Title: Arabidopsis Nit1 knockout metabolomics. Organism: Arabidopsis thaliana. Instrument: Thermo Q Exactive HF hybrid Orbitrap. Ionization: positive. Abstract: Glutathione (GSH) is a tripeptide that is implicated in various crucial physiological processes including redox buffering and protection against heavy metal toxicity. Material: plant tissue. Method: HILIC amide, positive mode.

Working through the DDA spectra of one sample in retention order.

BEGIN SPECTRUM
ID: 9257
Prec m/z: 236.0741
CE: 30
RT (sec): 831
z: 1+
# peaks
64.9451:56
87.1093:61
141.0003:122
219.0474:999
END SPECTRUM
Ion formula C12H14NO2S+; adduct and structure open.
Fragment ions: 141.0003 = C6H5O2S+ loss of C6H9N; 219.0474 = C12H11O2S+ loss of NH3

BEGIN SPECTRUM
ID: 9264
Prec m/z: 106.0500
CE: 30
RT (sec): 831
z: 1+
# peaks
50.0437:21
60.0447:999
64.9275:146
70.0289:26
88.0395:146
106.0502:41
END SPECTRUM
Ion formula C3H8NO3+; adduct and structure open. Class: Carboxylic acids and derivatives.
Fragment ions: 60.0447 = C2H6NO+ loss of CH2O2; 88.0395 = C3H6NO2+ loss of H2O; 106.0502 = precursor

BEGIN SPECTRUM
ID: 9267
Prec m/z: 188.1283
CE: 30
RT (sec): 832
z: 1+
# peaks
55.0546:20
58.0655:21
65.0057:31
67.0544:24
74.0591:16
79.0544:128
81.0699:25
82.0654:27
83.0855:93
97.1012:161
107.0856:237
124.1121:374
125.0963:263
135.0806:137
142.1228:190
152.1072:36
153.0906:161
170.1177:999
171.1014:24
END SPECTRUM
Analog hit: Azelaic acid | O=C(O)CCCCCCCC(=O)O | [M+H]+ | delta -0.9840 | +HN -O. Likely C9H17NO3, observed as [M+H]+. The link is tentative.
Fragment ions: 55.0546 = C4H7+; 67.0544 = C5H7+; 79.0544 = C6H7+; 81.0699 = C6H9+; 82.0654 = C5H8N+; 83.0855 = C6H11+; 97.1012 = C7H13+ loss of C2H5NO3; 107.0856 = C8H11+ loss of CH7NO3; 124.1121 = C8H14N+ loss of CH2O2 + H2O; 125.0963 = C8H13O+ loss of CH5NO2; 135.0806 = C9H11O+ loss of 2 H2O + NH3; 142.1228 = C8H16NO+ loss of CH2O2; 152.1072 = C9H14NO+ loss of 2 H2O; 153.0906 = C9H13O2+ loss of H2O + NH3; 170.1177 = C9H16NO2+ loss of H2O; 171.1014 = C9H15O3+ loss of NH3

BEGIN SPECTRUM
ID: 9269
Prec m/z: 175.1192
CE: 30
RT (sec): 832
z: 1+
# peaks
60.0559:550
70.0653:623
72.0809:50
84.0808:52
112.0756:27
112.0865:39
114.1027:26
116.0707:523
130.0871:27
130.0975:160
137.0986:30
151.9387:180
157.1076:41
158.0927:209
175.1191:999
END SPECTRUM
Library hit: Arginine; C6H14N4O2; [M+H]+; NC(N)=NCCCC(N)C(=O)O.
Fragment ions: 70.0653 = C4H8N+; 72.0809 = C4H10N+; 112.0865 = C5H10N3+ loss of CH5NO2; 114.1027 = C5H12N3+ loss of CH3NO2; 116.0707 = C5H10NO2+ (*CCCC(N)C(=O)O); 130.0975 = C5H12N3O+ loss of CH3NO; 157.1076 = C6H13N4O+ loss of H2O; 158.0927 = C6H12N3O2+ loss of NH3; 175.1191 = precursor

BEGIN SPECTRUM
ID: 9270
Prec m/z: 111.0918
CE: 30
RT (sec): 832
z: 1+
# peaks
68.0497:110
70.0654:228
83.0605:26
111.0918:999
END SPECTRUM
Ion formula C6H11N2+; adduct and structure open.
Fragment ions: 68.0497 = C4H6N+ loss of C2H5N; 70.0654 = C4H8N+ loss of C2H3N; 83.0605 = C4H7N2+ loss of C2H4; 111.0918 = precursor
